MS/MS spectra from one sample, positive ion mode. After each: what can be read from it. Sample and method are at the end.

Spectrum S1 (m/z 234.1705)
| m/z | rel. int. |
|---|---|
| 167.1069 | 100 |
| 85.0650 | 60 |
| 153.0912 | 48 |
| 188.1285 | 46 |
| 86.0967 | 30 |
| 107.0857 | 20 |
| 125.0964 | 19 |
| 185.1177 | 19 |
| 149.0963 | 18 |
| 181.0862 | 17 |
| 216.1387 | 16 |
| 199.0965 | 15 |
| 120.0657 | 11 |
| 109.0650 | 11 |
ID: Composition C11H24NO4+; not identified further. RT = 4.1 min.
Peak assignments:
  188.1285 C9H18NO3+ loss of C2H6O
  185.1177 C10H17O3+ loss of CH7NO
  167.1069 C10H15O2+ loss of CH9NO2
  153.0912 C9H13O2+ loss of C2H11NO2
  149.0963 C10H13O+ loss of CH11NO3
  125.0964 C8H13O+ loss of C3H11NO3
  109.0650 C7H9O+ loss of C4H15NO3
  107.0857 C8H11+ loss of C3H13NO4
  85.0650 C5H9O+ loss of C6H15NO3

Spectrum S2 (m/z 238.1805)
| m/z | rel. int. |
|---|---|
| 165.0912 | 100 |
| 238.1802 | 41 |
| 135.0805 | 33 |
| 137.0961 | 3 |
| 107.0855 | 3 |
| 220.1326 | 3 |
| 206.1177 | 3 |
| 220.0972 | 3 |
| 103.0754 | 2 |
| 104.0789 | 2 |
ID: Composition C14H24NO2+; not identified further. RT = 4.0 min.
Peak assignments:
  238.1802 precursor
  165.0912 C10H13O2+ loss of C4H11N
  135.0805 C9H11O+ loss of C5H13NO

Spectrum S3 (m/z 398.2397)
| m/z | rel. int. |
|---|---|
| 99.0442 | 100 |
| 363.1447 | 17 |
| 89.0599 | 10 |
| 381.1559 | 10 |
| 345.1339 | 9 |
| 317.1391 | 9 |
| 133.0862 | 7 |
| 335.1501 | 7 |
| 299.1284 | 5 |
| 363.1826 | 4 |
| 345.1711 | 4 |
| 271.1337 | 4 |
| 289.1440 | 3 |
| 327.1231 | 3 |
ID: C17H36NO9+; most likely C17H32O9 as [M+NH4]+. No structure assigned. RT = 5.0 min.
Chance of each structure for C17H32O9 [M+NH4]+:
  C=CC(=O)OCCOCCOCCOCCOCCOCCOCCO 44%
  none of these 56%
Peak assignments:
  133.0862 C6H13O3+
  99.0442 C5H7O2+
  89.0599 C4H9O2+

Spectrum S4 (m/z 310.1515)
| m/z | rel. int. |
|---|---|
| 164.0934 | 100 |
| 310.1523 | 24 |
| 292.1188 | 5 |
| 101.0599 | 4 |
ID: Composition C13H20N5O4+; not identified further. RT = 3.2 min.
Peak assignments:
  310.1523 precursor
  164.0934 C7H10N5+ loss of C6H10O4
  101.0599 C5H9O2+

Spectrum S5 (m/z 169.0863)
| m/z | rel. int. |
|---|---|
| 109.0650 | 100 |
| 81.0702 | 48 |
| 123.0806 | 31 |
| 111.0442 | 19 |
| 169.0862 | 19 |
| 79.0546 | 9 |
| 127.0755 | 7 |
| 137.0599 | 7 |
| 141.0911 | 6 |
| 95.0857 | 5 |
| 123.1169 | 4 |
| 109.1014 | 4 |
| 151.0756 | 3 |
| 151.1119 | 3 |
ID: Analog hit: Vanylglycol | COc1cc(C(O)CO)ccc1O | [M+H-H2O]+ | delta +2.0157 | +H2. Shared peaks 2, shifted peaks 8. That gives C9H13O3+. Reads as two more hydrogens (a reduced form). Treat the relationship as a lead only. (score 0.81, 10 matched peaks). RT = 5.2 min.
Peak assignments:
  169.0862 precursor
  151.0756 C9H11O2+ loss of H2O
  137.0599 C8H9O2+ loss of CH4O
  127.0755 C7H11O2+ loss of C2H2O
  123.0806 C8H11O+ loss of CH2O2
  111.0442 C6H7O2+ loss of C3H6O
  109.0650 C7H9O+ loss of C2H4O2
  81.0702 C6H9+ loss of C3H4O3
  79.0546 C6H7+ loss of C3H6O3

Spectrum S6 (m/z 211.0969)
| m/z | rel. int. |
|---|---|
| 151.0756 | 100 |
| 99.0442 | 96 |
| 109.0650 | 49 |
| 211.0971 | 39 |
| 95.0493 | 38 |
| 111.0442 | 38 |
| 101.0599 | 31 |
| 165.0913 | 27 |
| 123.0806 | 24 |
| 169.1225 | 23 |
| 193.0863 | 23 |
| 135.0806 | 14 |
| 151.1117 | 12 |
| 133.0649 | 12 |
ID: Composition C11H15O4+; not identified further. RT = 3.6 min.
Peak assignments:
  211.0971 precursor
  193.0863 C11H13O3+ loss of H2O
  165.0913 C10H13O2+ loss of CH2O2
  151.0756 C9H11O2+ loss of C2H4O2
  135.0806 C9H11O+ loss of C2H4O3
  133.0649 C9H9O+ loss of C2H6O3
  123.0806 C8H11O+ loss of C3H4O3
  111.0442 C6H7O2+ loss of C5H8O2
  109.0650 C7H9O+ loss of C4H6O3
  101.0599 C5H9O2+ loss of C6H6O2
  99.0442 C5H7O2+ loss of C6H8O2
  95.0493 C6H7O+ loss of C5H8O3

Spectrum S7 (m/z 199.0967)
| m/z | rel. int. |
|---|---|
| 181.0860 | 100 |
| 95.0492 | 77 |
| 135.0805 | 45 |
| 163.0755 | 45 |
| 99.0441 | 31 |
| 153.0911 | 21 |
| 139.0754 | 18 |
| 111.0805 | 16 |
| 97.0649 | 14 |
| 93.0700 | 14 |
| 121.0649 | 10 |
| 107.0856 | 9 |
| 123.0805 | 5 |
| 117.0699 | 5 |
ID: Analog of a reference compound (CC=CC(CC(=O)O)CC(=O)O); mass difference +26.0157, +C2H2. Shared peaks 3, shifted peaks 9. Likely C10H14O4, observed as [M+H]+. Treat the relationship as a lead only. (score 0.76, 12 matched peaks). RT = 3.8 min.
Peak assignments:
  181.0860 C10H13O3+ loss of H2O
  163.0755 C10H11O2+ loss of 2 H2O
  153.0911 C9H13O2+ loss of CH2O2
  139.0754 C8H11O2+ loss of C2H4O2
  135.0805 C9H11O+ loss of CH2O2 + H2O
  121.0649 C8H9O+ loss of C2H6O3
  117.0699 C9H9+ loss of CH6O4
  111.0805 C7H11O+ loss of C3H4O3
  107.0856 C8H11+ loss of C2H4O4
  95.0492 C6H7O+ loss of C4H8O3

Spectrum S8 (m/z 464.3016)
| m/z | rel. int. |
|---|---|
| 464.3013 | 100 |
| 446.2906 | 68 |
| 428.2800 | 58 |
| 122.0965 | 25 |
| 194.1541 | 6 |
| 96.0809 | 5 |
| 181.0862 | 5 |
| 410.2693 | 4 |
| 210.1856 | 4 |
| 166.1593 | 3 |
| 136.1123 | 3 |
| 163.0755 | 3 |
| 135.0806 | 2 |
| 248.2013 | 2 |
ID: Composition C26H42NO6+; not identified further. RT = 5.5 min.
Peak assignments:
  464.3013 precursor
  446.2906 C26H40NO5+ loss of H2O
  428.2800 C26H38NO4+ loss of 2 H2O
  410.2693 C26H36NO3+ loss of 3 H2O
  210.1856 C13H24NO+
  194.1541 C12H20NO+
  181.0862 C10H13O3+
  166.1593 C11H20N+
  136.1123 C9H14N+
  122.0965 C8H12N+
  96.0809 C6H10N+

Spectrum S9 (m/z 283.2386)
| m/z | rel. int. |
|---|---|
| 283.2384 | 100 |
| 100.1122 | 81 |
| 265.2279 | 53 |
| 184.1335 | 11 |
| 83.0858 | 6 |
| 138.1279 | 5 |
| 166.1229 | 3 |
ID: Composition C16H31N2O2+; not identified further. RT = 5.5 min.
Peak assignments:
  283.2384 precursor
  265.2279 C16H29N2O+ loss of H2O
  184.1335 C10H18NO2+ loss of C6H13N
  138.1279 C9H16N+ loss of C7H15NO2
  100.1122 C6H14N+ loss of C10H17NO2
  83.0858 C6H11+

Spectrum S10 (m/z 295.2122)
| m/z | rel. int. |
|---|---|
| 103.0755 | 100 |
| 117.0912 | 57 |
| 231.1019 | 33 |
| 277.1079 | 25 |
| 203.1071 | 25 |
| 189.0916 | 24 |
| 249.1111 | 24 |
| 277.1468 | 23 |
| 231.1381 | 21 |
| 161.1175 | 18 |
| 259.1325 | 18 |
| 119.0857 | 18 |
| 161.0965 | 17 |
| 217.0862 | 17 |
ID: C14H31O6+; most likely C14H30O6 as [M+H]+. No structure assigned. RT = 4.9 min.
Peak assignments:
  161.1175 C8H17O3+ loss of C6H14O3
  161.0965 C11H13O+ loss of C3H18O5
  119.0857 C9H11+ loss of C5H20O6
  117.0912 C6H13O2+ loss of C8H18O4
  103.0755 C5H11O2+ loss of C9H20O4

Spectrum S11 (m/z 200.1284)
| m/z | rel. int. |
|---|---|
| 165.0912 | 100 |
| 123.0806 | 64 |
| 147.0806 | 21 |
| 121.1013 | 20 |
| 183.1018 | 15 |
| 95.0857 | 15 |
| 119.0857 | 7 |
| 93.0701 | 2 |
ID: Composition C10H18NO3+; not identified further. RT = 4.4 min.
Peak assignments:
  183.1018 C10H15O3+ loss of NH3
  165.0912 C10H13O2+ loss of H2O + NH3
  147.0806 C10H11O+ loss of 2 H2O + NH3
  123.0806 C8H11O+ loss of C2H7NO2
  121.1013 C9H13+ loss of CH5NO3
  119.0857 C9H11+ loss of CH7NO3
  95.0857 C7H11+ loss of C3H7NO3

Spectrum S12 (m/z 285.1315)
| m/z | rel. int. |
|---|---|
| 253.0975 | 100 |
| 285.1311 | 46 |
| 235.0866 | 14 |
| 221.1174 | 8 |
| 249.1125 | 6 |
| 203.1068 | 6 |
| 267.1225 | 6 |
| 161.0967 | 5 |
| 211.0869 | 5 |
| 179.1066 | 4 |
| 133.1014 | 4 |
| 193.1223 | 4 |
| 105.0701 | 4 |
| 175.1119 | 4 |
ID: Not annotated. RT = 4.6 min

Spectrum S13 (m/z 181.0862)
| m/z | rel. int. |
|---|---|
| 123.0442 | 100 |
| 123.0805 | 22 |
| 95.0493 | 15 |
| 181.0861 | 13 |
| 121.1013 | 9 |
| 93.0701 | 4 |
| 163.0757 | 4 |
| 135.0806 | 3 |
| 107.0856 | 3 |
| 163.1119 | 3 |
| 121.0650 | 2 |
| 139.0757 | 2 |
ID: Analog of Vanillin (COc1cc(C=O)ccc1O); mass difference +28.0313, +C2H4. 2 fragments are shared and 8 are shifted. Ion C10H13O3+, neutral C10H12O3. The link is tentative. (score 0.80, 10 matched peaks). RT = 5.5 min.
Peak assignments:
  181.0861 precursor
  163.0757 C10H11O2+ loss of H2O
  139.0757 C8H11O2+ loss of C2H2O
  135.0806 C9H11O+ loss of CH2O2
  123.0805 C8H11O+ loss of C2H2O2
  123.0442 C7H7O2+ loss of C3H6O
  107.0856 C8H11+ loss of C2H2O3
  95.0493 C6H7O+ loss of C4H6O2
  93.0701 C7H9+ loss of C3H4O3

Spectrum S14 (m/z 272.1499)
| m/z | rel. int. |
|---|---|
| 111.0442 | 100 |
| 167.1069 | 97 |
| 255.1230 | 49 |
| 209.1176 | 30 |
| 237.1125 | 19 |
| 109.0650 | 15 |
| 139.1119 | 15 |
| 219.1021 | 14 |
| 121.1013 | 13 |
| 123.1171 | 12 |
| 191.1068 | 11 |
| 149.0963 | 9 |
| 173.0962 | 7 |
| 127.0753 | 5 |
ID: C13H22NO5+; most likely C13H18O5 as [M+NH4]+. No structure assigned. RT = 4.9 min.
Peak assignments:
  255.1230 C13H19O5+ loss of NH3
  237.1125 C13H17O4+ loss of H2O + NH3
  219.1021 C13H15O3+ loss of 2 H2O + NH3
  209.1176 C12H17O3+ loss of CH5NO2
  191.1068 C12H15O2+ loss of CH7NO3
  173.0962 C12H13O+ loss of CH9NO4
  167.1069 C10H15O2+ loss of C3H7NO3
  149.0963 C10H13O+ loss of C3H9NO4
  139.1119 C9H15O+ loss of C4H7NO4
  127.0753 C7H11O2+ loss of C6H11NO3
  123.1171 C9H15+ loss of C4H7NO5
  121.1013 C9H13+ loss of C4H9NO5
  111.0442 C6H7O2+ loss of C7H15NO3
  109.0650 C7H9O+ loss of C6H13NO4

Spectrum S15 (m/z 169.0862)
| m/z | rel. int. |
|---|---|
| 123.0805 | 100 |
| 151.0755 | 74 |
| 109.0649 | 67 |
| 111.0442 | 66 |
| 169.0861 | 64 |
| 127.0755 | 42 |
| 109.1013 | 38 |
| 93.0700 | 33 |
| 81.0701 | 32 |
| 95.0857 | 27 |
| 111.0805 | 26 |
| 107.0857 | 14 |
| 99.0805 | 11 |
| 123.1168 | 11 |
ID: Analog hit: 3,4-dihydroxyphenylglycol | OCC(O)c1ccc(O)c(O)c1 | [M+H-H2O]+ | delta +16.0313 | +CH4. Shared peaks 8, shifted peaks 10. Ion formula C9H13O3+. The link is tentative. RT = 3.7 min.
Peak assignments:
  169.0861 precursor
  151.0755 C9H11O2+ loss of H2O
  127.0755 C7H11O2+ loss of C2H2O
  123.0805 C8H11O+ loss of CH2O2
  111.0805 C7H11O+ loss of C2H2O2
  111.0442 C6H7O2+ loss of C3H6O
  109.0649 C7H9O+ loss of C2H4O2
  107.0857 C8H11+ loss of CH2O3
  99.0805 C6H11O+ loss of C3H2O2
  95.0857 C7H11+ loss of C2H2O3
  93.0700 C7H9+ loss of C2H4O3
  81.0701 C6H9+ loss of C3H4O3

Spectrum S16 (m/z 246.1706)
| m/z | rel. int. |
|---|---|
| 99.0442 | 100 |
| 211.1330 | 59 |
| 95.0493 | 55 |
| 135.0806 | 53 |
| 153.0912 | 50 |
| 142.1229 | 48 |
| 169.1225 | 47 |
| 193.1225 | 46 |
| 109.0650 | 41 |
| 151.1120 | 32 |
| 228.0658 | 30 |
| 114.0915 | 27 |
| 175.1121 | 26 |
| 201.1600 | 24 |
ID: Composition C12H24NO4+; not identified further. RT = 3.5 min.
Peak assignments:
  211.1330 C12H19O3+ loss of H2O + NH3
  193.1225 C12H17O2+ loss of 2 H2O + NH3
  175.1121 C12H15O+ loss of H9NO3
  169.1225 C10H17O2+ loss of C2H7NO2
  153.0912 C9H13O2+ loss of C3H11NO2
  151.1120 C10H15O+ loss of C2H9NO3
  135.0806 C9H11O+ loss of C3H13NO3
  109.0650 C7H9O+ loss of C5H15NO3
  99.0442 C5H7O2+ loss of C7H17NO2
  95.0493 C6H7O+ loss of C6H17NO3

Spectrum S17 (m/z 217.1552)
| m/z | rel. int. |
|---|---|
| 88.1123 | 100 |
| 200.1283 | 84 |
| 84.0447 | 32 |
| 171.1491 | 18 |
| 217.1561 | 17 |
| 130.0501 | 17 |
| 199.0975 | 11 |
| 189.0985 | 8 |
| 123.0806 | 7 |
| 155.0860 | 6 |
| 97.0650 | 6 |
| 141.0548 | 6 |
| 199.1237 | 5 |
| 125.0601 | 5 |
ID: C10H21N2O3+; most likely C10H20N2O3 as [M+H]+. No structure assigned. RT = 3.2 min.
Chance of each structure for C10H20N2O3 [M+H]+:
  2-amino-5-oxo-5-(pentylamino)pentanoic acid, CCCCCNC(=O)CCC(N)C(=O)O 17%
  CC(C)CCNC(=O)CCC(N)C(=O)O (in silico) 8%
  2-amino-5-(2-methylbutylamino)-5-oxopentanoic acid, CCC(C)CNC(=O)CCC(N)C(=O)O (in silico) 5%
  none of these 70%
Peak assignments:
  217.1561 precursor
  200.1283 C10H18NO3+ loss of NH3
  171.1491 C9H19N2O+ loss of CH2O2
  130.0501 C5H8NO3+ loss of C5H13N
  125.0601 C7H9O2+ loss of C3H12N2O
  123.0806 C8H11O+ loss of C2H10N2O2
  97.0650 C6H9O+ loss of C4H12N2O2
  88.1123 C5H14N+ loss of C5H7NO3
  84.0447 C4H6NO+ loss of C6H15NO2

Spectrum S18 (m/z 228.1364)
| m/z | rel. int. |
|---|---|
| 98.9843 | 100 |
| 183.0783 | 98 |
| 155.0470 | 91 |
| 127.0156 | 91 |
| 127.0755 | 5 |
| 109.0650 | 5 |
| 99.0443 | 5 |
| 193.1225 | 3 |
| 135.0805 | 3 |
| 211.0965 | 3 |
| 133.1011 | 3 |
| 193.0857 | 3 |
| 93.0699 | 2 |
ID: C8H23NO4P+; most likely C8H19O4P as [M+NH4]+. No structure assigned. RT = 5.4 min.
Chance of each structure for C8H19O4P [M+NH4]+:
  butyl diethyl phosphate, CCCCOP(=O)(OCC)OCC 40%
  diethyl 2-methylpropyl phosphate, CCOP(=O)(OCC)OCC(C)C 3%
  none of these 57%
Peak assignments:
  183.0783 C6H16O4P+ loss of C2H7N
  155.0470 C4H12O4P+ loss of C4H11N
  127.0156 C2H8O4P+ loss of C6H15N
  109.0650 C7H9O+ loss of CH14NO3P
  98.9843 H4O4P+ loss of C8H19N

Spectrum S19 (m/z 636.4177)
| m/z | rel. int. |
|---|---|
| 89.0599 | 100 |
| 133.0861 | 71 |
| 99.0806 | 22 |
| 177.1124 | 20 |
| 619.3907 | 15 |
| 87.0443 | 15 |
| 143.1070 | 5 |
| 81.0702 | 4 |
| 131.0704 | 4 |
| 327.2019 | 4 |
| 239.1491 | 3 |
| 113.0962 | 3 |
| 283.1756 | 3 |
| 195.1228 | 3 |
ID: Level 3: related to the [M+NH4]+ ion of HO-PEG13-OH, OCCOCCOCCOCCOCCOCCOCCOCCOCCOCCOCCOCCOCCO, with +C2H4 (+28.0313 Da). 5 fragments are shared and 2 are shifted. That gives C28H58O14 ([M+NH4]+). The link is tentative. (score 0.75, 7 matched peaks). RT = 5.5 min.
Peak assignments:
  177.1124 C8H17O4+
  133.0861 C6H13O3+
  89.0599 C4H9O2+
  87.0443 C4H7O2+

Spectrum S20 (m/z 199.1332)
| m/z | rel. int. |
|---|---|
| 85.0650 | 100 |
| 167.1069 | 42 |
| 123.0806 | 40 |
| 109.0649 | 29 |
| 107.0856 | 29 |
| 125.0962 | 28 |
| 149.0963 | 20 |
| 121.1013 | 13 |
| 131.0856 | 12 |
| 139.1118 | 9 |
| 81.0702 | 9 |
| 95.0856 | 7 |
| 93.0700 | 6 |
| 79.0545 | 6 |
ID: Level 3: related to the [M+H]+ ion of Methyl jasmonate, CCC=CCC1C(=O)CCC1CC(=O)OC, with -C2H2 (-26.0157 Da). 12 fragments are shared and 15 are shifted. Formula C11H18O3, [M+H]+. Treat the relationship as a lead only. RT = 4.1 min.
Peak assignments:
  167.1069 C10H15O2+ loss of CH4O
  149.0963 C10H13O+ loss of CH6O2
  139.1118 C9H15O+ loss of C2H4O2
  131.0856 C10H11+ loss of CH8O3
  125.0962 C8H13O+ loss of C3H6O2
  123.0806 C8H11O+ loss of C3H8O2
  121.1013 C9H13+ loss of C2H6O3
  109.0649 C7H9O+ loss of C4H10O2
  107.0856 C8H11+ loss of C3H8O3
  95.0856 C7H11+ loss of C4H8O3
  93.0700 C7H9+ loss of C4H10O3
  85.0650 C5H9O+ loss of C6H10O2
  81.0702 C6H9+ loss of C5H10O3
  79.0545 C6H7+ loss of C5H12O3

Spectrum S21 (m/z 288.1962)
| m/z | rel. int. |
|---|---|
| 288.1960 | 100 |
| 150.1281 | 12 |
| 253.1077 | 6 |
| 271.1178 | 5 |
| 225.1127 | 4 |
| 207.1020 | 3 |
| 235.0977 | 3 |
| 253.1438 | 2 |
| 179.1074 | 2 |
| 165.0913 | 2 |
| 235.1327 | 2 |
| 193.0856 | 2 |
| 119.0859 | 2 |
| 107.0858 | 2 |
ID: Composition C18H26NO2+; not identified further. RT = 4.5 min.
Peak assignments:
  288.1960 precursor
  179.1074 C11H15O2+ loss of C7H11N
  165.0913 C10H13O2+ loss of C8H13N
  150.1281 C10H16N+ loss of C8H10O2
  119.0859 C9H11+ loss of C9H15NO2
  107.0858 C8H11+ loss of C10H15NO2

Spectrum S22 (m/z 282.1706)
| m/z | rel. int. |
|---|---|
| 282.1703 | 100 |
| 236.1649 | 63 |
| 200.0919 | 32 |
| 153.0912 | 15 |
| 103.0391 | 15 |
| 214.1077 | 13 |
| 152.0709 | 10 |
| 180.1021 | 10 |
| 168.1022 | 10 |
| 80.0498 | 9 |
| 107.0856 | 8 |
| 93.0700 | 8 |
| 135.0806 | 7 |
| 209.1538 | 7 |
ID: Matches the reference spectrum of Dainic Acid A. Formula C15H23NO4, ion [M+H]+, structure CC(C)=CCC=C(C)C1CNC(C(=O)O)C1CC(=O)O. RT = 5.5 min.
Peak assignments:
  282.1703 precursor
  236.1649 C14H22NO2+ loss of CH2O2
  214.1077 C10H16NO4+ from *C=C(C)C1CNC(C(=O)O)C1CC(=O)O
  209.1538 C13H21O2+ loss of C2H3NO2
  200.0919 C9H14NO4+ loss of C6H10
  180.1021 C10H14NO2+ loss of C5H10O2
  168.1022 C9H14NO2+ loss of C6H10O2
  153.0912 C9H13O2+ loss of C6H11NO2
  152.0709 C8H10NO2+ loss of C7H14O2
  135.0806 C9H11O+ loss of C6H13NO3
  107.0856 C8H11+ loss of C7H13NO4
  93.0700 C7H9+ loss of C8H15NO4
  80.0498 C5H6N+

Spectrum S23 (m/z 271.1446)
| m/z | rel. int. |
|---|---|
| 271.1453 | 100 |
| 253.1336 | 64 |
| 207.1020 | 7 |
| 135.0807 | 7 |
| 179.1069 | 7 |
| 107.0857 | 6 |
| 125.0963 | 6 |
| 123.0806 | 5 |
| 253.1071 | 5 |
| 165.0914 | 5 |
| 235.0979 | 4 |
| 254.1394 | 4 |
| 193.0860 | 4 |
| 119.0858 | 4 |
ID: C16H19N2O2+; most likely C16H18N2O2 as [M+H]+. No structure assigned. RT = 4.4 min.
Peak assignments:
  271.1453 precursor
  253.1336 C16H17N2O+ loss of H2O
  179.1069 C11H15O2+ loss of C5H4N2
  165.0914 C10H13O2+ loss of C6H6N2
  135.0807 C9H11O+ loss of C7H8N2O
  125.0963 C8H13O+ loss of C8H6N2O
  123.0806 C8H11O+ loss of C8H8N2O
  119.0858 C9H11+ loss of C7H8N2O2
  107.0857 C8H11+ loss of C8H8N2O2

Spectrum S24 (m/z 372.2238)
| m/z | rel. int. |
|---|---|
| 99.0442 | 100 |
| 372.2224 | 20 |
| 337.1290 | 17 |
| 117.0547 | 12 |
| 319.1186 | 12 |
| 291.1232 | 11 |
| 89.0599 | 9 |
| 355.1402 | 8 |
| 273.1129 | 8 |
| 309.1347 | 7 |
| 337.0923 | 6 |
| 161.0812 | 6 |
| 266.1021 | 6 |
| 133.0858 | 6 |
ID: C15H34NO9+; most likely C15H30O9 as [M+NH4]+. No structure assigned. RT = 3.7 min.
Peak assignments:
  372.2224 precursor
  161.0812 C7H13O4+
  133.0858 C6H13O3+
  117.0547 C5H9O3+
  99.0442 C5H7O2+
  89.0599 C4H9O2+

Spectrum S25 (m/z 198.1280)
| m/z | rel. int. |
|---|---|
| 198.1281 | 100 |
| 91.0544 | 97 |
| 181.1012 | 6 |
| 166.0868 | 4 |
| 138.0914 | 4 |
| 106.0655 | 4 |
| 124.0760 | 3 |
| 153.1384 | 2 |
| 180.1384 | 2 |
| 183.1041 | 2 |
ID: Composition C14H16N+; not identified further. RT = 4.7 min.
Peak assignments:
  198.1281 precursor
  181.1012 C14H13+ loss of NH3
  91.0544 C7H7+ loss of C7H9N

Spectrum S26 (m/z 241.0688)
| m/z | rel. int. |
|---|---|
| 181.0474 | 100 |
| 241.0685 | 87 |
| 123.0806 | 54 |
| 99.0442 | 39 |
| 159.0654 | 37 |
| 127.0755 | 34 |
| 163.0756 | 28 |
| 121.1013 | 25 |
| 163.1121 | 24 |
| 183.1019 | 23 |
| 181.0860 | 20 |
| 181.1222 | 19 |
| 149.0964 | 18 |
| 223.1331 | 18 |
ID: C9H14NaO6+; most likely C9H14O6 as [M+Na]+. No structure assigned. RT = 5.0 min.
Chance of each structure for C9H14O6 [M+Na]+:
  triacetin, CC(=O)OCC(COC(C)=O)OC(C)=O 20%
  1,1-diacetyloxypropan-2-yl acetate, CC(=O)OC(C)C(OC(C)=O)OC(C)=O 8%
  none of these 72%
Peak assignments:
  241.0685 precursor
  181.0474 C7H10NaO4+ loss of C2H4O2
  159.0654 C7H11O4+ loss of C2H3NaO2
  127.0755 C7H11O2+ loss of C2H3NaO4
  123.0806 C8H11O+ loss of CH3NaO5
  99.0442 C5H7O2+ loss of C4H7NaO4

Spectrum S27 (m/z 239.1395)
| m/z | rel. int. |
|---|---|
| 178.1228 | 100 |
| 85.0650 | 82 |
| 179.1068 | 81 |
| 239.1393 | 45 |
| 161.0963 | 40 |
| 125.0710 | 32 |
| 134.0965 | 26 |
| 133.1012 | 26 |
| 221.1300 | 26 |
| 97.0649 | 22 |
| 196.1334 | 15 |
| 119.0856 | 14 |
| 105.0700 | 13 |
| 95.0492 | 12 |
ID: Composition C12H19N2O3+; not identified further. RT = 3.7 min.
Peak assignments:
  239.1393 precursor
  196.1334 C11H18NO2+ loss of HNCO
  179.1068 C11H15O2+ loss of CH4N2O
  178.1228 C11H16NO+ loss of CH3NO2
  161.0963 C11H13O+ loss of CH6N2O2
  134.0965 C9H12N+ loss of C3H7NO3
  133.1012 C10H13+ loss of C2H6N2O3
  125.0710 C6H9N2O+ loss of C6H10O2
  119.0856 C9H11+ loss of C3H8N2O3
  105.0700 C8H9+ loss of C4H10N2O3
  97.0649 C6H9O+ loss of C6H10N2O2
  95.0492 C6H7O+ loss of C6H12N2O2
  85.0650 C5H9O+ loss of C7H10N2O2

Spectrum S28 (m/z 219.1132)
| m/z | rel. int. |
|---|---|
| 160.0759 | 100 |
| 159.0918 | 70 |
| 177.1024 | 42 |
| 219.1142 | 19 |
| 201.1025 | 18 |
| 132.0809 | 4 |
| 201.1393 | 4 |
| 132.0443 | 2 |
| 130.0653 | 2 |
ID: C12H15N2O2+; most likely C12H14N2O2 as [M+H]+. No structure assigned. Class: Indoles and derivatives. RT = 4.0 min.
Chance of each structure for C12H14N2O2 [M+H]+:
  N-Acetylserotonin, CC(=O)NCCc1c[nH]c2ccc(O)cc12 11%
  3a-acetoxyl-1,2,3,3a,8,8a-hexahydropyrrolo-[2,3-b]indol, CC(=O)OC12CCNC1Nc1ccccc12 3%
  none of these 86%
Peak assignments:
  219.1142 precursor
  201.1025 C12H13N2O+ loss of H2O
  177.1024 C10H13N2O+ loss of C2H2O
  160.0759 C10H10NO+ loss of C2H5NO
  159.0918 C10H11N2+ loss of C2H4O2
  132.0809 C9H10N+ loss of C3H5NO2

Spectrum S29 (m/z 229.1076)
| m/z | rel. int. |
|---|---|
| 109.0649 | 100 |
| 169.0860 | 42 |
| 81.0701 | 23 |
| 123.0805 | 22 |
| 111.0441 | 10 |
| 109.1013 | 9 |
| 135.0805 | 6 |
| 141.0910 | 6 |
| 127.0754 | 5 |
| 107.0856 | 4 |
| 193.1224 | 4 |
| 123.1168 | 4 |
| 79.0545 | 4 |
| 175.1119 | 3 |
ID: C11H17O5+; most likely C11H16O5 as [M+H]+. No structure assigned. RT = 5.3 min.
Peak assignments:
  169.0860 C9H13O3+ loss of C2H4O2
  141.0910 C8H13O2+ loss of C3H4O3
  135.0805 C9H11O+ loss of C2H6O4
  127.0754 C7H11O2+ loss of C4H6O3
  123.0805 C8H11O+ loss of C3H6O4
  111.0441 C6H7O2+ loss of C5H10O3
  109.1013 C8H13+ loss of C3H4O5
  109.0649 C7H9O+ loss of C4H8O4
  81.0701 C6H9+ loss of C5H8O5

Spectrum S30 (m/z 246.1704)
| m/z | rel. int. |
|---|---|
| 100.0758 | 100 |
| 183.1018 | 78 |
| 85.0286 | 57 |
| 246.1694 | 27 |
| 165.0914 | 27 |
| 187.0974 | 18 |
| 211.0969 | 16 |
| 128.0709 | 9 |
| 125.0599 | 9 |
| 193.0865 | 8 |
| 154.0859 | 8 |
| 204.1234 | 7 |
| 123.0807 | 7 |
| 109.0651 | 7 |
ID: Composition C12H24NO4+; not identified further. RT = 3.1 min.
Peak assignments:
  246.1694 precursor
  204.1234 C9H18NO4+ loss of C3H6
  187.0974 C9H15O4+ loss of C3H9N
  183.1018 C10H15O3+ loss of C2H9NO
  165.0914 C10H13O2+ loss of C2H11NO2
  125.0599 C7H9O2+ loss of C5H15NO2
  123.0807 C8H11O+ loss of C4H13NO3
  109.0651 C7H9O+ loss of C5H15NO3
  85.0286 C4H5O2+ loss of C8H19NO2

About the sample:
Source given for the study: environmental samples
MS platform: Q Exactive
Preparation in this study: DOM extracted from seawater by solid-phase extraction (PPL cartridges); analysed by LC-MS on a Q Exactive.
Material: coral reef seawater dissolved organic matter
Method: Q Exactive LC-MS
Setting: coral reef
Extract: solid-phase extraction (PPL)
Project: DOM - Curacao Coral Reef
